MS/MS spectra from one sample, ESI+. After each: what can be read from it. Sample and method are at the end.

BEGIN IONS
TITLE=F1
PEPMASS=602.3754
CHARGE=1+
89.0599 27 C4H9O2+
97.1014 4 C7H13+
99.0443 5 C5H7O2+
125.0961 5 C8H13O+
133.0859 14 C6H13O3+
177.1120 4 C8H17O4+
197.1170 3
215.1279 100 C11H19O4+
259.1541 16 C13H23O5+
303.1803 12 C15H27O6+
347.2066 6
391.2324 3
567.3372 8 C27H51O12+ (H2O + NH3 lost)
END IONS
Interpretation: Ion C27H56NO13+, likely [M+NH4]+ of C27H52O13; structure open. Estimated probability 0.98. Retention time: 288 s.
Possible structures for C27H52O13 [M+NH4]+ (probability): O=C(O)CCCCCCCC(=O)OCCOCCOCCOCCOCCOCCOCCOCCOCCO (in silico) 0.15; O=C(CCCCCCCC(=O)OCCOCCOCCOCCOCCO)OCCOCCOCCOCCO (in silico) 0.07; none of these 0.78

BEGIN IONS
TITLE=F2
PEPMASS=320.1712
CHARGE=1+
95.0858 11 C7H11+
97.0651 100 C6H9O+
99.0443 13 C5H7O2+
99.0807 16 C6H11O+
101.0601 10 C5H9O2+
109.0651 9 C7H9O+
109.1015 6 C8H13+
111.0443 19 C6H7O2+
113.0599 18 C6H9O2+
115.0755 35 C6H11O2+
121.1013 5 C9H13+ (C5H13NO7 lost)
123.0806 12 C8H11O+ (C6H15NO6 lost)
125.0598 49 C7H9O2+ (C7H17NO5 lost)
127.0754 11 C7H11O2+ (C7H15NO5 lost)
137.0960 8 C9H13O+ (C5H13NO6 lost)
143.0704 23 C7H11O3+ (C7H15NO4 lost)
155.1068 7 C9H15O2+ (C5H11NO5 lost)
165.0910 8 C10H13O2+ (C4H13NO5 lost)
169.0858 6 C9H13O3+ (C5H13NO4 lost)
183.1013 16 C10H15O3+ (C4H11NO4 lost)
185.0808 11 C9H13O4+ (C5H13NO3 lost)
243.1228 12 C12H19O5+ (C2H7NO2 lost)
END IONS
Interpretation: Ion C14H26NO7+, likely [M+NH4]+ of C14H22O7; structure open. Estimated probability 0.90. Retention time: 274 s.

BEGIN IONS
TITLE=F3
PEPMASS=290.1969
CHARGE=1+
95.0858 65 C7H11+ (C7H17NO5 lost)
97.0651 100 C6H9O+ (C8H19NO4 lost)
99.0444 53 C5H7O2+ (C9H21NO3 lost)
99.0808 41 C6H11O+ (C8H17NO4 lost)
101.0601 54 C5H9O2+ (C9H19NO3 lost)
109.0652 20 C7H9O+ (C7H19NO4 lost)
113.0600 59 C6H9O2+ (C8H19NO3 lost)
115.0756 25 C6H11O2+ (C8H17NO3 lost)
123.0807 55 C8H11O+ (C6H17NO4 lost)
125.0963 21 C8H13O+ (C6H15NO4 lost)
131.0704 23 C6H11O3+ (C8H17NO2 lost)
137.0959 22 C9H13O+ (C5H15NO4 lost)
149.0962 22 C10H13O+ (C4H15NO4 lost)
157.0861 23 C8H13O3+ (C6H15NO2 lost)
167.1067 24
169.0860 41
177.0910 25 C11H13O2+ (C3H15NO3 lost)
185.1173 35 C10H17O3+ (C4H11NO2 lost)
195.1015 40 C11H15O3+ (C3H13NO2 lost)
213.1120 35 C11H17O4+ (C3H11NO lost)
255.1232 31
255.1594 31 C14H23O4+ (H2O + NH3 lost)
END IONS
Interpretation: Ion C14H28NO5+, likely [M+NH4]+ of C14H24O5; structure open. Estimated probability 0.92. Retention time: 271 s.

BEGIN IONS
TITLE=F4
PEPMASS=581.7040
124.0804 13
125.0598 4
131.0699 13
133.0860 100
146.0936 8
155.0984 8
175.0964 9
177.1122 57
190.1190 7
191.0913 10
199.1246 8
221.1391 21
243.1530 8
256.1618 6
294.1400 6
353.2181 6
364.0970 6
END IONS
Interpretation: No confident match or formula. Retention time: 273 s.

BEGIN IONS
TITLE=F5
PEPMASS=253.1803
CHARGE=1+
85.0285 13 C4H5O2+ (C11H20O lost)
85.0649 37 C5H9O+ (C10H16O2 lost)
93.0701 13 C7H9+ (C8H16O3 lost)
95.0858 17 C7H11+ (C8H14O3 lost)
99.0443 22 C5H7O2+ (C10H18O lost)
99.0807 17 C6H11O+ (C9H14O2 lost)
107.0858 21 C8H11+ (C7H14O3 lost)
109.1015 15 C8H13+ (C7H12O3 lost)
111.0807 100 C7H11O+ (C8H14O2 lost)
113.0600 20 C6H9O2+ (C9H16O lost)
121.1013 13 C9H13+ (C6H12O3 lost)
123.0806 17 C8H11O+ (C7H14O2 lost)
125.0962 73 C8H13O+ (C7H12O2 lost)
149.0961 13 C10H13O+ (C5H12O2 lost)
149.1325 13 C11H17+ (C4H8O3 lost)
169.1222 13 C10H17O2+ (C5H8O lost)
177.1272 17 C12H17O+ (C3H8O2 lost)
193.1221 30 C12H17O2+ (C3H8O lost)
195.1378 17 C12H19O2+ (C3H6O lost)
235.1333 14
235.1693 24 C15H23O2+ (H2O lost)
253.1804 24 precursor
END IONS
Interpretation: The ion is C15H25O3+. Estimated probability 1.00. Retention time: 293 s.

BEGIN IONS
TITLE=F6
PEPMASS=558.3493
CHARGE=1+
89.0599 22 C4H9O2+
97.1015 4 C7H13+
99.0444 5 C5H7O2+
125.0962 5 C8H13O+
133.0859 13 C6H13O3+
177.1120 3
215.1281 100 C11H19O4+
259.1542 15 C13H23O5+
303.1805 12 C15H27O6+
347.2066 6
523.3109 9 C25H47O11+ (H2O + NH3 lost)
END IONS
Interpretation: Ion C25H52NO12+, likely [M+NH4]+ of C25H48O12; structure open. Estimated probability 1.00. Retention time: 286 s.
Possible structures for C25H48O12 [M+NH4]+ (probability): O=C(O)CCCCCCCC(=O)OCCOCCOCCOCCOCCOCCOCCOCCO (in silico) 0.13; O=C(CCCCCCCC(=O)OCCOCCOCCOCCO)OCCOCCOCCOCCO (in silico) 0.09; none of these 0.78

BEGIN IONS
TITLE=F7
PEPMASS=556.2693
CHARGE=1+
70.0652 29 C4H8N+
74.0964 3
88.0395 56 C3H6NO2+
116.0708 7 C5H10NO2+
128.1434 6 C8H18N+
130.1590 8 C8H20N+
136.0756 52 C8H10NO+
149.0268 5 C5H9O3S+
158.1538 4 C9H20NO+
180.0688 100 C6H14NO3S+
186.1486 5 C10H20NO2+
321.2191 5
331.2026 4
349.2129 7 C19H29N2O4+
474.2580 4
538.2567 6 C26H40N3O7S+ (H2O lost)
END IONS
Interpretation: Ion C26H42N3O8S+, likely [M+H]+ of C26H41N3O8S; structure open. Class: Peptidomimetics. Estimated probability 0.99. Retention time: 292 s.
Possible structures for C26H41N3O8S [M+H]+ (probability): CCCCCCCC(NC=O)C(O)C(=O)NC(Cc1ccc(O)cc1)C(=O)N(C)C(CC[S+](C)[O-])C(=O)O (in silico) 0.14; none of these 0.86

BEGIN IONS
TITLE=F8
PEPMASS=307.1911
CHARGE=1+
73.0648 17 C4H9O+
85.0649 48 C5H9O+
101.0601 24 C5H9O2+
109.0651 17 C7H9O+ (C11H18O3 lost)
123.0806 23 C8H11O+ (C10H16O3 lost)
157.1009 23 C12H13+ (C6H14O4 lost)
159.1169 27 C12H15+ (C6H12O4 lost)
161.0961 33 C11H13O+ (C7H14O3 lost)
171.1169 20 C13H15+ (C5H12O4 lost)
175.1118 42 C12H15O+ (C6H12O3 lost)
179.1065 22 C11H15O2+ (C7H12O2 lost)
183.1167 29
185.0959 38
201.1271 59 C14H17O+ (C4H10O3 lost)
213.1280 20 C15H17O+ (C3H10O3 lost)
217.1588 34 C15H21O+ (C3H6O3 lost)
241.1588 52 C17H21O+ (CH6O3 lost)
259.1694 100 C17H23O2+ (CH4O2 lost)
271.1694 43 C18H23O2+ (2 H2O lost)
277.1800 43 C17H25O3+ (CH2O lost)
289.1803 29 C18H25O3+ (H2O lost)
307.1910 36 precursor
END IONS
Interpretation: The ion is C18H27O4+. Estimated probability 1.00. Retention time: 283 s.

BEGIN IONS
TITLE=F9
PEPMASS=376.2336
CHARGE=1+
74.0965 44
95.0858 25 C7H11+
97.0652 86 C6H9O+
99.0444 100 C5H7O2+
101.0601 46 C5H9O2+
109.0651 17 C7H9O+
109.1014 15 C8H13+
111.0807 16 C7H11O+
113.0600 11 C6H9O2+
115.0756 36 C6H11O2+
121.1014 12 C9H13+
123.0806 48 C8H11O+
125.0598 11 C7H9O2+
137.0960 28 C9H13O+
139.1118 10 C9H15O+
153.0911 17 C9H13O2+
155.1068 10 C9H15O2+
157.0860 43 C8H13O3+
165.0911 10 C10H13O2+
169.0861 15 C9H13O3+
199.0964 32 C10H15O4+ (C8H19NO3 lost)
341.1959 15 C18H29O6+ (H2O + NH3 lost)
END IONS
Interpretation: The ion is C18H34NO7+. Estimated probability 0.98. Retention time: 278 s.

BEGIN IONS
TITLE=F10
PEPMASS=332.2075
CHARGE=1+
74.0965 47
89.0598 64 C4H9O2+
97.0651 55 C6H9O+
99.0444 51 C5H7O2+
101.0601 51 C5H9O2+
109.0650 43 C7H9O+
111.0442 27 C6H7O2+
111.0808 31 C7H11O+
113.0598 39 C6H9O2+
115.0753 28 C6H11O2+
121.0649 100 C8H9O+
123.0806 43 C8H11O+
125.0597 21 C7H9O2+
125.0960 25 C8H13O+
127.0753 29 C7H11O2+
133.0858 30 C6H13O3+ (C10H17NO3 lost)
165.0909 55 C10H13O2+ (C6H17NO4 lost)
167.1063 21 C10H15O2+ (C6H15NO4 lost)
169.0859 62 C9H13O3+ (C7H17NO3 lost)
209.1169 30
297.1701 34 C16H25O5+ (H2O + NH3 lost)
315.1807 63 C16H27O6+ (NH3 lost)
END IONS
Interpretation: The ion is C16H30NO6+. Estimated probability 0.90. Retention time: 289 s.

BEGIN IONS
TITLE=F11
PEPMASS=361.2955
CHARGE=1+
81.0700 80 C6H9+
85.0649 34 C5H9O+
93.0701 39 C7H9+
95.0857 60 C7H11+
97.0651 31 C6H9O+
99.0807 45 C6H11O+
107.0858 41 C8H11+
109.1014 72 C8H13+
119.0857 30 C9H11+
121.1013 100 C9H13+
123.1169 93 C9H15+
127.1117 35 C8H15O+
135.1167 45 C10H15+
147.1169 31 C11H15+
149.1325 54 C11H17+
189.1636 51 C14H21+ (C6H20O5 lost)
203.1793 40
225.1851 51
289.2529 30 C20H33O+ (H8O4 lost)
295.2631 28 C19H35O2+ (CH6O3 lost)
307.2632 80 C20H35O2+ (3 H2O lost)
325.2739 49 C20H37O3+ (2 H2O lost)
END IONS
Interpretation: Ion C20H41O5+, likely [M+H]+ of C20H40O5; structure open. Estimated probability 0.95. Retention time: 289 s.

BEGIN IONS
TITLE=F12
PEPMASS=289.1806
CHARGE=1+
69.0448 7
85.0650 7 C5H9O+
105.0703 7 C8H9+ (C10H16O3 lost)
143.0856 8 C11H11+ (C7H14O3 lost)
145.0650 8 C10H9O+ (C8H16O2 lost)
145.1012 12 C11H13+ (C7H12O3 lost)
159.1168 11 C12H15+ (C6H10O3 lost)
169.1009 7 C13H13+ (C5H12O3 lost)
171.1167 7 C13H15+ (C5H10O3 lost)
175.1119 6 C12H15O+ (C6H10O2 lost)
183.1168 6 C14H15+ (C4H10O3 lost)
187.1117 16 C13H15O+ (C5H10O2 lost)
201.1276 6 C14H17O+ (C4H8O2 lost)
205.1224 13 C13H17O2+ (C5H8O lost)
229.1589 7 C16H21O+ (C2H4O2 lost)
231.1383 11 C15H19O2+ (C3H6O lost)
241.1590 10 C17H21O+ (CH4O2 lost)
247.1694 13 C16H23O2+ (C2H2O lost)
253.1584 7 C18H21O+ (2 H2O lost)
259.1693 12 C17H23O2+ (CH2O lost)
271.1694 29 C18H23O2+ (H2O lost)
289.1800 100 precursor
END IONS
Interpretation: The ion is C18H25O3+. Estimated probability 1.00. Retention time: 281 s.

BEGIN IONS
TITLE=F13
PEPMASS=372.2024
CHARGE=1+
74.0965 33
95.0494 100 C6H7O+
97.0651 8 C6H9O+
99.0445 3
100.1124 4
109.0651 5 C7H9O+
111.0444 4
123.0806 5 C8H11O+
130.1590 17
139.0753 8 C8H11O2+
165.0913 4
167.1066 5 C10H15O2+
169.0860 6 C9H13O3+
221.1174 15 C13H17O3+ (C5H13NO4 lost)
319.1548 4
337.1660 5 C18H25O6+ (H2O + NH3 lost)
355.1751 10 C18H27O7+ (NH3 lost)
END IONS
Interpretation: The ion is C18H30NO7+. Estimated probability 0.99. Retention time: 276 s.

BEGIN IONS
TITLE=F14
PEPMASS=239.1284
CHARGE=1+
81.0701 5 C6H9+ (C7H10O4 lost)
85.0286 25 C4H5O2+ (C9H14O2 lost)
107.0859 7 C8H11+ (C5H8O4 lost)
109.0651 58 C7H9O+ (C6H10O3 lost)
109.1015 22 C8H13+ (C5H6O4 lost)
111.0443 5 C6H7O2+ (C7H12O2 lost)
113.0600 40 C6H9O2+ (C7H10O2 lost)
121.1014 17 C9H13+ (C4H6O4 lost)
123.0806 14 C8H11O+ (C5H8O3 lost)
133.1012 7 C10H13+ (C3H6O4 lost)
135.0804 6 C9H11O+ (C4H8O3 lost)
137.0961 6 C9H13O+ (C4H6O3 lost)
151.1118 11 C10H15O+ (C3H4O3 lost)
161.0962 11 C11H13O+ (C2H6O3 lost)
165.1275 14 C11H17O+ (C2H2O3 lost)
175.1118 14 C12H15O+ (CH2O2 + H2O lost)
179.1067 10 C11H15O2+ (C2H4O2 lost)
193.1223 100 C12H17O2+ (CH2O2 lost)
203.1065 14 C13H15O2+ (2 H2O lost)
221.1175 29 C13H17O3+ (H2O lost)
221.1505 5
239.1277 19 precursor
END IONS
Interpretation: The ion is C13H19O4+. Estimated probability 1.00. Retention time: 272 s.

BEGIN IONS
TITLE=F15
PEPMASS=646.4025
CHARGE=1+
89.0598 28 C4H9O2+
97.1015 5 C7H13+
99.0443 4 C5H7O2+
125.0961 5 C8H13O+
133.0858 15 C6H13O3+
177.1120 5 C8H17O4+
197.1169 3
215.1279 100 C11H19O4+
259.1541 17 C13H23O5+
303.1804 13 C15H27O6+
347.2064 7 C17H31O7+
611.3647 6 C29H55O13+ (H2O + NH3 lost)
END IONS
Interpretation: Ion C29H60NO14+, likely [M+NH4]+ of C29H56O14; structure open. Estimated probability 0.99. Retention time: 290 s.
Possible structures for C29H56O14 [M+NH4]+ (probability): O=C(O)CCCCCCCC(=O)OCCOCCOCCOCCOCCOCCOCCOCCOCCOCCO (in silico) 0.16; none of these 0.84

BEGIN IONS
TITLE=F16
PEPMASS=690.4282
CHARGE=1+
87.0442 5 C4H7O2+
89.0599 42 C4H9O2+
97.1015 5 C7H13+
99.0443 11 C5H7O2+
125.0961 6 C8H13O+
133.0859 25 C6H13O3+
177.1121 7 C8H17O4+
197.1169 4
215.1280 100 C11H19O4+
259.1542 16 C13H23O5+
303.1807 14 C15H27O6+
347.2067 7 C17H31O7+
391.2339 3
655.3903 5 C31H59O14+ (H2O + NH3 lost)
END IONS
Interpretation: Ion C31H64NO15+, likely [M+NH4]+ of C31H60O15; structure open. Estimated probability 0.96. Retention time: 293 s.
Possible structures for C31H60O15 [M+NH4]+ (probability): O=C(O)CCCCCCCC(=O)OCCOCCOCCOCCOCCOCCOCCOCCOCCOCCOCCO (in silico) 0.20; none of these 0.80

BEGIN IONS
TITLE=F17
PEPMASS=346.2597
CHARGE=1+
74.0965 100
85.0649 4
95.0495 4
95.0859 5 C7H11+
97.0651 9 C6H9O+
99.0444 6 C5H7O2+
101.0601 5 C5H9O2+
109.0651 7 C7H9O+
111.0444 4 C6H7O2+
111.0808 6 C7H11O+
113.0600 7 C6H9O2+
123.0806 10 C8H11O+
125.0598 10 C7H9O2+
125.0962 4 C8H13O+
127.0753 5 C7H11O2+
137.0961 4
169.0860 11 C9H13O3+ (C9H23NO2 lost)
209.1171 4
251.1279 8
293.2103 5 C18H29O3+ (2 H2O + NH3 lost)
311.1505 9
329.1600 5
END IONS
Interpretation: The ion is C18H36NO5+. Estimated probability 0.92. Retention time: 274 s.

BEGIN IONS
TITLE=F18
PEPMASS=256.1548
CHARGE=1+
109.0651 7 C7H9O+ (C6H13NO3 lost)
111.0443 100 C6H7O2+ (C7H15NO2 lost)
111.0806 43 C7H11O+ (C6H11NO3 lost)
113.0599 3
121.1013 10 C9H13+ (C4H9NO4 lost)
123.0805 4
193.1222 30 C12H17O2+ (CH5NO2 lost)
221.1174 15 C13H17O3+ (H2O + NH3 lost)
239.1279 46 C13H19O4+ (NH3 lost)
256.1547 6 precursor
END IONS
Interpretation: The ion is C13H22NO4+. Estimated probability 1.00. Retention time: 283 s.

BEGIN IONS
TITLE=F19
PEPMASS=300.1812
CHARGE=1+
107.0858 15 C8H11+ (C7H15NO5 lost)
109.0651 36 C7H9O+ (C8H17NO4 lost)
111.0444 18 C6H7O2+ (C9H19NO3 lost)
113.0599 41 C6H9O2+ (C9H17NO3 lost)
133.1012 22 C10H13+ (C5H13NO5 lost)
140.0374 28
149.0961 14 C10H13O+ (C5H13NO4 lost)
149.1323 17 C11H17+ (C4H9NO5 lost)
159.1168 20 C12H15+ (C3H11NO5 lost)
161.0966 13 C11H13O+ (C4H13NO4 lost)
177.1272 79 C12H17O+ (C3H9NO4 lost)
179.1064 12 C11H15O2+ (C4H11NO3 lost)
187.1117 31 C13H15O+ (C2H11NO4 lost)
195.1378 46 C12H19O2+ (C3H7NO3 lost)
201.1269 14 C14H17O+ (CH9NO4 lost)
205.1223 52 C13H17O2+ (C2H9NO3 lost)
219.1381 41 C14H19O2+ (CH7NO3 lost)
223.1328 45 C13H19O3+ (C2H7NO2 lost)
237.1487 100 C14H21O3+ (CH5NO2 lost)
247.1331 34 C15H19O3+ (2 H2O + NH3 lost)
265.1436 77 C15H21O4+ (H2O + NH3 lost)
283.1533 86 C15H23O5+ (NH3 lost)
END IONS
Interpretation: The ion is C15H26NO5+. Estimated probability 1.00. Retention time: 287 s.

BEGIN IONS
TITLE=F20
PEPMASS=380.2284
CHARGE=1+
55.0545 31 C4H7+
57.0338 29 C3H5O+
59.0495 29 C3H7O+
69.0334 14 C4H5O+
69.0698 19 C5H9+
71.0491 27 C4H7O+
73.0649 21 C4H9O+
74.0964 68
83.0492 23 C5H7O+
85.0649 21 C5H9O+
95.0494 17 C6H7O+
95.0859 24 C7H11+
97.0651 100 C6H9O+
99.0444 61 C5H7O2+
101.0601 53 C5H9O2+
109.0650 18 C7H9O+
111.0809 29 C7H11O+
113.0597 42 C6H9O2+
115.0754 28 C6H11O2+
123.0806 37 C8H11O+
125.0596 15 C7H9O2+
130.1591 23
END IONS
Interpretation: The ion is C17H34NO8+. Estimated probability 0.97. Retention time: 292 s.

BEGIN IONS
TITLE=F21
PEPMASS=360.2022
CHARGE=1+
74.0964 100
95.0857 19 C7H11+
97.0651 58 C6H9O+
99.0443 67 C5H7O2+
101.0601 22 C5H9O2+
109.0649 21 C7H9O+
109.1013 16 C8H13+
111.0807 22 C7H11O+
113.0600 25 C6H9O2+
115.0755 33 C6H11O2+
121.1014 20 C9H13+
123.0805 49 C8H11O+
125.0597 20 C7H9O2+
139.0751 28 C8H11O2+
153.0912 16 C9H13O2+
157.0859 21 C8H13O3+
167.0700 18 C9H11O3+ (C8H19NO4 lost)
169.0859 19 C9H13O3+ (C8H17NO4 lost)
183.1014 16 C10H15O3+ (C7H15NO4 lost)
325.1644 17 C17H25O6+ (H2O + NH3 lost)
325.2019 17
343.1757 18 C17H27O7+ (NH3 lost)
END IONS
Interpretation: The ion is C17H30NO7+. Estimated probability 0.97. Retention time: 291 s.

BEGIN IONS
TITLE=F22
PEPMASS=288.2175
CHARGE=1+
83.0492 27 C5H7O+
85.0649 17 C5H9O+
93.0703 12 C7H9+ (C8H21NO4 lost)
95.0857 9 C7H11+ (C8H19NO4 lost)
97.0651 22 C6H9O+ (C9H21NO3 lost)
99.0443 17 C5H7O2+ (C10H23NO2 lost)
99.0808 9 C6H11O+ (C9H19NO3 lost)
107.0859 15 C8H11+ (C7H19NO4 lost)
109.0651 13 C7H9O+ (C8H21NO3 lost)
111.0807 75 C7H11O+ (C8H19NO3 lost)
113.0599 16 C6H9O2+ (C9H21NO2 lost)
123.0806 14 C8H11O+ (C7H19NO3 lost)
125.0962 46 C8H13O+ (C7H17NO3 lost)
135.0802 8 C9H11O+ (C6H19NO3 lost)
153.0911 9 C9H13O2+ (C6H17NO2 lost)
169.0859 13
177.1271 11 C12H17O+ (C3H13NO3 lost)
195.1378 25 C12H19O2+ (C3H11NO2 lost)
211.1331 15 C12H19O3+ (C3H11NO lost)
217.1585 9 C15H21O+ (H9NO3 lost)
235.1694 25 C15H23O2+ (2 H2O + NH3 lost)
253.1799 100 C15H25O3+ (H2O + NH3 lost)
END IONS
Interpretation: Ion C15H30NO4+, likely [M+NH4]+ of C15H26O4; structure open. Estimated probability 0.99. Retention time: 292 s.

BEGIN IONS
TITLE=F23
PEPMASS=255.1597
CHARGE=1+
59.0493 7 C3H7O+ (C11H16O3 lost)
67.0543 7 C5H7+ (C9H16O4 lost)
69.0335 10 C4H5O+ (C10H18O3 lost)
81.0700 7 C6H9+ (C8H14O4 lost)
85.0650 13 C5H9O+ (C9H14O3 lost)
95.0858 34 C7H11+ (C7H12O4 lost)
97.0651 50 C6H9O+ (C8H14O3 lost)
99.0443 18 C5H7O2+ (C9H16O2 lost)
101.0601 23 C5H9O2+ (C9H14O2 lost)
109.0651 10 C7H9O+ (C7H14O3 lost)
109.1014 23 C8H13+ (C6H10O4 lost)
111.0808 7 C7H11O+ (C7H12O3 lost)
113.0600 15 C6H9O2+ (C8H14O2 lost)
121.1013 8 C9H13+ (C5H10O4 lost)
123.0806 24 C8H11O+ (C6H12O3 lost)
125.0962 100 C8H13O+ (C6H10O3 lost)
135.1169 6 C10H15+ (C4H8O4 lost)
137.0960 13 C9H13O+ (C5H10O3 lost)
179.1066 8 C11H15O2+ (C3H8O2 lost)
225.1489 12 C13H21O3+ (CH2O lost)
237.1851 6
255.1559 7
END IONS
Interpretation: The ion is C14H23O4+. Estimated probability 1.00. Retention time: 273 s.

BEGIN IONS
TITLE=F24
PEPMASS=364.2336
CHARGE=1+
55.0545 8 C4H7+
57.0338 9 C3H5O+
59.0493 8 C3H7O+
69.0699 10 C5H9+
71.0493 7 C4H7O+
74.0965 36
95.0858 9 C7H11+
97.0651 100 C6H9O+
99.0443 30 C5H7O2+
99.0808 26 C6H11O+
101.0601 29 C5H9O2+
109.0651 10 C7H9O+
111.0444 10 C6H7O2+
111.0806 12 C7H11O+
113.0599 30 C6H9O2+
115.0755 63 C6H11O2+
123.0805 22 C8H11O+
125.0598 40 C7H9O2+
127.0753 8 C7H11O2+
143.0704 22 C7H11O3+
185.0807 8 C9H13O4+ (C8H21NO3 lost)
243.1226 9
END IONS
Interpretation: The ion is C17H34NO7+. Estimated probability 0.96. Retention time: 289 s.

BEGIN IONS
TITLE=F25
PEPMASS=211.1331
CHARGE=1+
85.0650 18 C5H9O+ (C7H10O2 lost)
93.0702 23 C7H9+ (C5H10O3 lost)
95.0858 16 C7H11+ (C5H8O3 lost)
99.0807 14 C6H11O+ (C6H8O2 lost)
107.0858 31 C8H11+ (C4H8O3 lost)
109.0650 16 C7H9O+ (C5H10O2 lost)
109.1014 54 C8H13+ (C4H6O3 lost)
119.0857 14 C9H11+ (C3H8O3 lost)
125.0962 69 C8H13O+ (C4H6O2 lost)
128.9508 32
133.1012 22 C10H13+ (C2H6O3 lost)
135.1167 45 C10H15+ (C2H4O3 lost)
146.9614 21
147.1170 16 C11H15+ (CH2O2 + H2O lost)
151.1118 100 C10H15O+ (C2H4O2 lost)
153.0547 14 C8H9O3+ (C4H10 lost)
153.0910 15 C9H13O2+ (C3H6O lost)
153.1274 32 C10H17O+ (C2H2O2 lost)
175.1117 16 C12H15O+ (2 H2O lost)
175.1481 20
193.1220 57 C12H17O2+ (H2O lost)
211.1318 20 precursor
END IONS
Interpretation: Ion C12H19O3+, likely [M+H]+ of C12H18O3; structure open. Estimated probability 0.73. Retention time: 283 s.

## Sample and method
Species named by the depositors: Cyanobacteria
MS platform: Q Exactive
Preparation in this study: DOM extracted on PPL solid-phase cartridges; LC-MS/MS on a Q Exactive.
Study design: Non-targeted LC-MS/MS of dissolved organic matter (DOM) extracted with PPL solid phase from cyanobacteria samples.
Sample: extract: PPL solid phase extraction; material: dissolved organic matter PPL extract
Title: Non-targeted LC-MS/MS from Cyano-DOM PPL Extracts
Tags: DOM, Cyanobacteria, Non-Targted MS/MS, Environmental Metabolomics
